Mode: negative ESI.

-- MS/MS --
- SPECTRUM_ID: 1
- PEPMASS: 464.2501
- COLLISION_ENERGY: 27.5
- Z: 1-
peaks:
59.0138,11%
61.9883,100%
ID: Level 4: C21H38NO10-.
Peaks: m/z 59.0138 C2H3O2-

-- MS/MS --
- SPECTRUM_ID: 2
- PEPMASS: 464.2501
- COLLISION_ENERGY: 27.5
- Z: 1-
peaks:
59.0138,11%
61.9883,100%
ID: Level 4: C21H38NO10-.
Peaks: m/z 59.0138 C2H3O2-

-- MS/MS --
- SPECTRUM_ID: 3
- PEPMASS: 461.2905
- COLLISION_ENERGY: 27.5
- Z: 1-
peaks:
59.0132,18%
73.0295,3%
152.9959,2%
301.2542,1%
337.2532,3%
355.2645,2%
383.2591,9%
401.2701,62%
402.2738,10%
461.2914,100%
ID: Composition C27H41O6-; not identified further.
Peaks: m/z 461.2914 C27H41O6- (precursor) | m/z 401.2701 C25H37O4- (loss of C2H4O2) | m/z 383.2591 C25H35O3- (loss of C2H6O3) | m/z 355.2645 C24H35O2- | m/z 337.2532 C24H33O- | m/z 73.0295 C3H5O2- | m/z 59.0132 C2H3O2-

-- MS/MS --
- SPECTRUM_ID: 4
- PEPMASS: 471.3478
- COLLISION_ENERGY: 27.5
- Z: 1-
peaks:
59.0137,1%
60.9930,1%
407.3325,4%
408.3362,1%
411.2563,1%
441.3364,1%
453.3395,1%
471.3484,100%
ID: Composition C30H47O4-; not identified further. Likely class: Prenol lipids.
Peaks: m/z 471.3484 C30H47O4- (precursor) | m/z 453.3395 C30H45O3- (loss of H2O) | m/z 441.3364 C29H45O3- (loss of CH2O) | m/z 407.3325 C29H43O- (loss of CH2O2 + H2O) | m/z 60.9930 CHO3- | m/z 59.0137 C2H3O2-

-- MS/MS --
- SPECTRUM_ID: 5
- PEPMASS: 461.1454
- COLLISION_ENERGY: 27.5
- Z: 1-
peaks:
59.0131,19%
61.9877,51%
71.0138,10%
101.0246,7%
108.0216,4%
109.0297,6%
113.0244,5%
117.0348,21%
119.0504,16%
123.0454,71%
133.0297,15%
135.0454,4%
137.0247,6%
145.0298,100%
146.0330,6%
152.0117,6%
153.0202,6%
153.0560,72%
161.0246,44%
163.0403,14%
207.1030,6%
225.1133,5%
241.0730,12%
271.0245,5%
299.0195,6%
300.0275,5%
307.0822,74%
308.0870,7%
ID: Composition C23H25O10-; not identified further.
Peaks: m/z 307.0822 C15H15O7- | m/z 225.1133 C12H17O4- | m/z 207.1030 C12H15O3- | m/z 163.0403 C9H7O3- | m/z 161.0246 C9H5O3- | m/z 153.0560 C8H9O3- | m/z 153.0202 C7H5O4- | m/z 145.0298 C9H5O2- | m/z 137.0247 C7H5O3- | m/z 135.0454 C8H7O2- | m/z 133.0297 C8H5O2- | m/z 123.0454 C7H7O2- | m/z 119.0504 C8H7O- | m/z 117.0348 C8H5O- | m/z 113.0244 C5H5O3- | m/z 109.0297 C6H5O2- | m/z 101.0246 C4H5O3- | m/z 71.0138 C3H3O2- | m/z 59.0131 C2H3O2-

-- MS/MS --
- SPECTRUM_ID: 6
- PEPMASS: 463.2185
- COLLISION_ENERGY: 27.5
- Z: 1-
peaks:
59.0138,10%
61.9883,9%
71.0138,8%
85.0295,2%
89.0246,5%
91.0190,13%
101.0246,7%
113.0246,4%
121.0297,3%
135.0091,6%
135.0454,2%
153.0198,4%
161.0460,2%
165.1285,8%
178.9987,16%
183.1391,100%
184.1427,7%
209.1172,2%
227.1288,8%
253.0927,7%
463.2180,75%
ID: C21H35O11-; most likely C21H36O11 as [M-H]-. No structure assigned.
Peaks: m/z 463.2180 C21H35O11- (precursor) | m/z 253.0927 C9H17O8- | m/z 227.1288 C12H19O4- | m/z 183.1391 C11H19O2- | m/z 165.1285 C11H17O- | m/z 101.0246 C4H5O3- | m/z 89.0246 C3H5O3- | m/z 71.0138 C3H3O2- | m/z 59.0138 C2H3O2-

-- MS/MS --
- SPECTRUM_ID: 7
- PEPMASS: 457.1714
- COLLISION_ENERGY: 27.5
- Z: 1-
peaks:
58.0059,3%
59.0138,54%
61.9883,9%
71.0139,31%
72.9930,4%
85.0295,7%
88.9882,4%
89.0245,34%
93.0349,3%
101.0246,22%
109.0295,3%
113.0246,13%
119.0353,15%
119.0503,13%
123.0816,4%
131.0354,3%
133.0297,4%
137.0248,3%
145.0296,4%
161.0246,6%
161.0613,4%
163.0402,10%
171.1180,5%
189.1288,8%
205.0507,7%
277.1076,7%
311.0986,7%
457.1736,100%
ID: Composition C21H29O11-; not identified further.
Peaks: m/z 457.1736 C21H29O11- (precursor) | m/z 311.0986 C11H19O10- | m/z 277.1076 C15H17O5- | m/z 205.0507 C11H9O4- | m/z 189.1288 C13H17O- | m/z 171.1180 C13H15- | m/z 163.0402 C9H7O3- | m/z 161.0613 C10H9O2- | m/z 161.0246 C9H5O3- | m/z 145.0296 C9H5O2- | m/z 137.0248 C7H5O3- | m/z 133.0297 C8H5O2- | m/z 131.0354 C5H7O4- | m/z 123.0816 C8H11O- | m/z 119.0503 C8H7O- | m/z 119.0353 C4H7O4- | m/z 113.0246 C5H5O3- | m/z 109.0295 C6H5O2- | m/z 101.0246 C4H5O3- | m/z 93.0349 C6H5O- | m/z 89.0245 C3H5O3- | m/z 88.9882 C2HO4- | m/z 85.0295 C4H5O2- | m/z 72.9930 C2HO3- | m/z 71.0139 C3H3O2- | m/z 59.0138 C2H3O2-

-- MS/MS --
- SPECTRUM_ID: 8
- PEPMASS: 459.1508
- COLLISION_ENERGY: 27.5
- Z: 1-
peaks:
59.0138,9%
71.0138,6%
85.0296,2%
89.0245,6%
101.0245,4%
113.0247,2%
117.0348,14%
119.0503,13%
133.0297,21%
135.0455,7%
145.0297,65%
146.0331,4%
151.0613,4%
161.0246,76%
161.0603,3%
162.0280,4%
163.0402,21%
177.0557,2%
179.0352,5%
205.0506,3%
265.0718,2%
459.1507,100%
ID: Composition C20H27O12-; not identified further. Likely class: Fatty Acyls.
Peaks: m/z 459.1507 C20H27O12- (precursor) | m/z 205.0506 C11H9O4- | m/z 179.0352 C9H7O4- | m/z 163.0402 C9H7O3- | m/z 161.0246 C9H5O3- | m/z 151.0613 C5H11O5- | m/z 145.0297 C9H5O2- | m/z 135.0455 C8H7O2- | m/z 133.0297 C8H5O2- | m/z 119.0503 C8H7O- | m/z 117.0348 C8H5O- | m/z 101.0245 C4H5O3- | m/z 89.0245 C3H5O3- | m/z 71.0138 C3H3O2- | m/z 59.0138 C2H3O2-

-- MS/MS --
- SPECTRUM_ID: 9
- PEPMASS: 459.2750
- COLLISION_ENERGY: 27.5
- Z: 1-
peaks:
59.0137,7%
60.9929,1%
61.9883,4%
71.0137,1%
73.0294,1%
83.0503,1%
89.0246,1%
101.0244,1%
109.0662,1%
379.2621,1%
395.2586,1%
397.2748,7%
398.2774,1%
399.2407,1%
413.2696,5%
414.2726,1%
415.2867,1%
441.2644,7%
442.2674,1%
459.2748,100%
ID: Composition C27H39O6-; not identified further. Likely class: Steroids and steroid derivatives.
Peaks: m/z 459.2748 C27H39O6- (precursor) | m/z 441.2644 C27H37O5- (loss of H2O) | m/z 415.2867 C26H39O4- (loss of CO2) | m/z 413.2696 C26H37O4- (loss of CH2O2) | m/z 397.2748 C26H37O3- (loss of CH2O3) | m/z 395.2586 C26H35O3- (loss of CH2O2 + H2O) | m/z 109.0662 C7H9O- | m/z 101.0244 C4H5O3- | m/z 89.0246 C3H5O3- | m/z 83.0503 C5H7O- | m/z 73.0294 C3H5O2- | m/z 71.0137 C3H3O2- | m/z 60.9929 CHO3- | m/z 59.0137 C2H3O2-

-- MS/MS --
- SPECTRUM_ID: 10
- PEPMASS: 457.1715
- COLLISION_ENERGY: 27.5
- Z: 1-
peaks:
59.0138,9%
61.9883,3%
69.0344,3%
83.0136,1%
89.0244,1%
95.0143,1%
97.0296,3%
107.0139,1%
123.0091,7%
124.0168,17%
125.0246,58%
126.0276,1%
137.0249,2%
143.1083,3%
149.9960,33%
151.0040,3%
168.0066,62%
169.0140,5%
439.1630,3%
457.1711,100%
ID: C21H29O11-; most likely C21H30O11 as [M-H]-. No structure assigned.
Peaks: m/z 457.1711 C21H29O11- (precursor) | m/z 439.1630 C21H27O10- (loss of H2O) | m/z 169.0140 C7H5O5- | m/z 168.0066 C7H4O5-• | m/z 143.1083 C8H15O2- | m/z 125.0246 C6H5O3- | m/z 124.0168 C6H4O3-• | m/z 97.0296 C5H5O2- | m/z 69.0344 C4H5O- | m/z 59.0138 C2H3O2-

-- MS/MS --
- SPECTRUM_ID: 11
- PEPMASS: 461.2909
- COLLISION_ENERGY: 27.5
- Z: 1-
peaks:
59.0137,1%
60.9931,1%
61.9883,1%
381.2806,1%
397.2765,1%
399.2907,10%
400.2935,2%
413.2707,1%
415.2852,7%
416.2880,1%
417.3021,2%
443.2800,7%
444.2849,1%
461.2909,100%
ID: Composition C27H41O6-; not identified further.
Peaks: m/z 461.2909 C27H41O6- (precursor) | m/z 443.2800 C27H39O5- (loss of H2O) | m/z 417.3021 C26H41O4- (loss of CO2) | m/z 415.2852 C26H39O4- (loss of CH2O2) | m/z 413.2707 C26H37O4- (loss of CH4O2) | m/z 399.2907 C26H39O3- (loss of CH2O3) | m/z 397.2765 C26H37O3- (loss of CH2O2 + H2O) | m/z 381.2806 C26H37O2- (loss of CH4O4) | m/z 60.9931 CHO3- | m/z 59.0137 C2H3O2-

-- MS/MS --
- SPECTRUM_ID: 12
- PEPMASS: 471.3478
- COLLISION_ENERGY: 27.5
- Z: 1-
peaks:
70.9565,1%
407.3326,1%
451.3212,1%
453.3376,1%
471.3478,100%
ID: Composition C30H47O4-; not identified further. Likely class: Prenol lipids.
Peaks: m/z 471.3478 C30H47O4- (precursor) | m/z 453.3376 C30H45O3- (loss of H2O) | m/z 407.3326 C29H43O- (loss of CH2O2 + H2O)

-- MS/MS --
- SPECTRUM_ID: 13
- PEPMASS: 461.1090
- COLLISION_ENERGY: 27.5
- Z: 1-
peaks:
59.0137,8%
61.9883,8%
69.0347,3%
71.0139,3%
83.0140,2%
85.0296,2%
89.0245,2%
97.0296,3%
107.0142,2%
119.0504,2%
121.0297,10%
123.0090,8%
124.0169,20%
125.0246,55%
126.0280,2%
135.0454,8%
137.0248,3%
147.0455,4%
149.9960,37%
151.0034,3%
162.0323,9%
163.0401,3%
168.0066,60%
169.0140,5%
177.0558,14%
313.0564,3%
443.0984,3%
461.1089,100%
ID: Composition C22H21O11-; not identified further.
Peaks: m/z 461.1089 C22H21O11- (precursor) | m/z 443.0984 C22H19O10- (loss of H2O) | m/z 313.0564 C13H13O9- | m/z 177.0558 C10H9O3- | m/z 169.0140 C7H5O5- | m/z 168.0066 C7H4O5-• | m/z 163.0401 C9H7O3- | m/z 162.0323 C9H6O3-• | m/z 147.0455 C9H7O2- | m/z 137.0248 C7H5O3- | m/z 135.0454 C8H7O2- | m/z 125.0246 C6H5O3- | m/z 124.0169 C6H4O3-• | m/z 121.0297 C7H5O2- | m/z 97.0296 C5H5O2- | m/z 71.0139 C3H3O2- | m/z 69.0347 C4H5O- | m/z 59.0137 C2H3O2-

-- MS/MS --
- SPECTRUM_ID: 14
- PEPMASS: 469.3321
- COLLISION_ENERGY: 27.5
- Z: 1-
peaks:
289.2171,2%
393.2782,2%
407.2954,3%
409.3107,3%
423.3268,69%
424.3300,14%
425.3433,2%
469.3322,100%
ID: Composition C30H45O4-; not identified further. Likely class: Prenol lipids.
Peaks: m/z 469.3322 C30H45O4- (precursor) | m/z 423.3268 C29H43O2- (loss of CH2O2) | m/z 407.2954 C28H39O2- (loss of C2H6O2)

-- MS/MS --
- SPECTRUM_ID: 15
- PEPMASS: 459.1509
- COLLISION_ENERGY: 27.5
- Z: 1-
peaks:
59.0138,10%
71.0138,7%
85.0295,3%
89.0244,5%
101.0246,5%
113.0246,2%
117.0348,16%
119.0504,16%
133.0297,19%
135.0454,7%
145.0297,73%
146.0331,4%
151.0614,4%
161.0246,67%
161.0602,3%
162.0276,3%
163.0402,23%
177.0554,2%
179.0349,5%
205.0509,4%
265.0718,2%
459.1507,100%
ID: C20H27O12-; most likely C20H28O12 as [M-H]-. No structure assigned.
Possible structures for C20H28O12 [M-H]- (probability): 0.22 O=C(C=Cc1ccc(O)cc1)OCC1OC(OCC(O)C(O)C(O)CO)C(O)C(O)C1O (in silico) | 0.78 other
Peaks: m/z 459.1507 C20H27O12- (precursor) | m/z 205.0509 C11H9O4- | m/z 179.0349 C9H7O4- | m/z 163.0402 C9H7O3- | m/z 161.0602 C10H9O2- | m/z 161.0246 C9H5O3- | m/z 151.0614 C5H11O5- | m/z 145.0297 C9H5O2- | m/z 135.0454 C8H7O2- | m/z 133.0297 C8H5O2- | m/z 119.0504 C8H7O- | m/z 117.0348 C8H5O- | m/z 101.0246 C4H5O3- | m/z 89.0244 C3H5O3- | m/z 71.0138 C3H3O2- | m/z 59.0138 C2H3O2-

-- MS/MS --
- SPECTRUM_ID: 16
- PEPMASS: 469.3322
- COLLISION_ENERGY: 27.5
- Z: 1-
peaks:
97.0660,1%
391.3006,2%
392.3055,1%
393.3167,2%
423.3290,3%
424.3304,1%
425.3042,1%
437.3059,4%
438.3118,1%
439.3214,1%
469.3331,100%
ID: Composition C30H45O4-; not identified further.
Peaks: m/z 469.3331 C30H45O4- (precursor) | m/z 439.3214 C29H43O3- (loss of CH2O) | m/z 437.3059 C29H41O3- (loss of CH4O) | m/z 393.3167 C28H41O- (loss of C2H4O3) | m/z 391.3006 C28H39O- (loss of C2H6O3) | m/z 97.0660 C6H9O-

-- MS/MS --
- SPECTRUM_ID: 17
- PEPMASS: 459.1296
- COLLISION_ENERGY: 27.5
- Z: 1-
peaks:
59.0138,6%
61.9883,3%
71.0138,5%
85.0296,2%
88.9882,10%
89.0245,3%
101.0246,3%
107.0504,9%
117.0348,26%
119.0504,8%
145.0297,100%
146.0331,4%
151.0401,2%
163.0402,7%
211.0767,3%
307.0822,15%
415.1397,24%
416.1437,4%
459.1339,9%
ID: C23H23O10-; most likely C23H24O10 as [M-H]-. No structure assigned.
Peaks: m/z 459.1339 C23H23O10- (precursor) | m/z 415.1397 C22H23O8- (loss of CO2) | m/z 307.0822 C15H15O7- | m/z 163.0402 C9H7O3- | m/z 145.0297 C9H5O2- | m/z 119.0504 C8H7O- | m/z 117.0348 C8H5O- | m/z 107.0504 C7H7O- | m/z 88.9882 C2HO4- | m/z 71.0138 C3H3O2- | m/z 59.0138 C2H3O2-

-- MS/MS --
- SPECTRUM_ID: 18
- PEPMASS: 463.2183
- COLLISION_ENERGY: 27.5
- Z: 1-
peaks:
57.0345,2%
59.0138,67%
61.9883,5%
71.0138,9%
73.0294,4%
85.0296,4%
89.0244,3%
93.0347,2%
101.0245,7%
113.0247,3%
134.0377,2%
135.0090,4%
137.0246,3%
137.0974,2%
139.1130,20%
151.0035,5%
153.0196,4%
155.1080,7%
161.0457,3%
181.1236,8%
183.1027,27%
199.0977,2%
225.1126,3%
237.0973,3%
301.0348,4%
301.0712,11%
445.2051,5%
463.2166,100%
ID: C21H35O11-; most likely C21H36O11 as [M-H]-. No structure assigned.
Peaks: m/z 463.2166 C21H35O11- (precursor) | m/z 237.0973 C9H17O7- | m/z 225.1126 C12H17O4- | m/z 183.1027 C10H15O3- | m/z 181.1236 C11H17O2- | m/z 161.0457 C6H9O5- | m/z 155.1080 C9H15O2- | m/z 153.0196 C7H5O4- | m/z 139.1130 C9H15O- | m/z 137.0246 C7H5O3- | m/z 113.0247 C5H5O3- | m/z 101.0245 C4H5O3- | m/z 89.0244 C3H5O3- | m/z 85.0296 C4H5O2- | m/z 73.0294 C3H5O2- | m/z 71.0138 C3H3O2- | m/z 59.0138 C2H3O2-

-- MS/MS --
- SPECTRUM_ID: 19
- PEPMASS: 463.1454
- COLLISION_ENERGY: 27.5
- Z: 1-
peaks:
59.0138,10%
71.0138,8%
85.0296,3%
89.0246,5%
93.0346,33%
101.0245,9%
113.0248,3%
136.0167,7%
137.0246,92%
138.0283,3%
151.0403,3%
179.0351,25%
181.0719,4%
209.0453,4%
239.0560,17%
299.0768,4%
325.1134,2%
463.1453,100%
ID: Composition C19H27O13-; not identified further. Likely class: Fatty Acyls.
Peaks: m/z 463.1453 C19H27O13- (precursor) | m/z 299.0768 C13H15O8- | m/z 239.0560 C11H11O6- | m/z 181.0719 C6H13O6- | m/z 179.0351 C9H7O4- | m/z 137.0246 C7H5O3- | m/z 101.0245 C4H5O3- | m/z 93.0346 C6H5O- | m/z 89.0246 C3H5O3- | m/z 71.0138 C3H3O2- | m/z 59.0138 C2H3O2-

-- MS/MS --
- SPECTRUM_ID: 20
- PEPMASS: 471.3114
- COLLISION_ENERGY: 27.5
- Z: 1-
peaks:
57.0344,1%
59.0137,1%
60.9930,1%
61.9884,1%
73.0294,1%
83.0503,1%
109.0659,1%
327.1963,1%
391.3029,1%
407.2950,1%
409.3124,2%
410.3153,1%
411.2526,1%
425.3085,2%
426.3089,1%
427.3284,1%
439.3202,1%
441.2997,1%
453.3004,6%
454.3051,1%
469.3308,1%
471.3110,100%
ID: Composition C29H43O5-; not identified further.
Peaks: m/z 471.3110 C29H43O5- (precursor) | m/z 453.3004 C29H41O4- (loss of H2O) | m/z 441.2997 C28H41O4- (loss of CH2O) | m/z 409.3124 C28H41O2- (loss of CH2O3) | m/z 407.2950 C28H39O2- (loss of CH2O2 + H2O) | m/z 327.1963 C21H27O3- | m/z 109.0659 C7H9O- | m/z 83.0503 C5H7O- | m/z 73.0294 C3H5O2- | m/z 60.9930 CHO3- | m/z 59.0137 C2H3O2- | m/z 57.0344 C3H5O-

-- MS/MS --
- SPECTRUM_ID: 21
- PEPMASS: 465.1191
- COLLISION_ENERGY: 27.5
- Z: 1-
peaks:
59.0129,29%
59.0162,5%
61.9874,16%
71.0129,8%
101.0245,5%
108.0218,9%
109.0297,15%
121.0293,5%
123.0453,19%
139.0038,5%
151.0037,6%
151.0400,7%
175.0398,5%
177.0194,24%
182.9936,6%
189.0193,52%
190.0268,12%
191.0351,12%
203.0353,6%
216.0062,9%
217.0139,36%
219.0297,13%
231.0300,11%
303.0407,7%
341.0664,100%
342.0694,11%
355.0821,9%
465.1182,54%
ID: Composition C25H21O9-; not identified further.
Peaks: m/z 465.1182 C25H21O9- (precursor) | m/z 355.0821 C19H15O7- | m/z 341.0664 C18H13O7- | m/z 231.0300 C12H7O5- | m/z 219.0297 C11H7O5- | m/z 203.0353 C11H7O4- | m/z 191.0351 C10H7O4- | m/z 190.0268 C10H6O4-• | m/z 177.0194 C9H5O4- | m/z 175.0398 C10H7O3- | m/z 151.0400 C8H7O3- | m/z 123.0453 C7H7O2- | m/z 121.0293 C7H5O2- | m/z 109.0297 C6H5O2- | m/z 101.0245 C4H5O3-

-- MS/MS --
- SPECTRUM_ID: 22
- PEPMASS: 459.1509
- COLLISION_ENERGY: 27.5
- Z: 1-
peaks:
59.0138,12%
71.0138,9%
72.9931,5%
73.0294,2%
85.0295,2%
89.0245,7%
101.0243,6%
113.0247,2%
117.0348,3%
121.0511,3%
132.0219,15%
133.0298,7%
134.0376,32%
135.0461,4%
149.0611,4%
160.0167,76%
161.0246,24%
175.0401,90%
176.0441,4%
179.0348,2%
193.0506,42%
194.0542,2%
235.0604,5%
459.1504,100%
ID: C20H27O12-; most likely C20H28O12 as [M-H]-. No structure assigned. Likely class: Fatty Acyls.
Possible structures for C20H28O12 [M-H]- (probability): 0.19 COc1cc(C=CC(=O)OCC2OC(OCC(O)C(O)CO)C(O)C(O)C2O)ccc1O (in silico) | 0.81 other
Peaks: m/z 459.1504 C20H27O12- (precursor) | m/z 235.0604 C12H11O5- | m/z 193.0506 C10H9O4- | m/z 175.0401 C10H7O3- | m/z 161.0246 C9H5O3- | m/z 149.0611 C9H9O2- | m/z 135.0461 C8H7O2- | m/z 134.0376 C8H6O2-• | m/z 133.0298 C8H5O2- | m/z 101.0243 C4H5O3- | m/z 89.0245 C3H5O3- | m/z 72.9931 C2HO3- | m/z 71.0138 C3H3O2- | m/z 59.0138 C2H3O2-
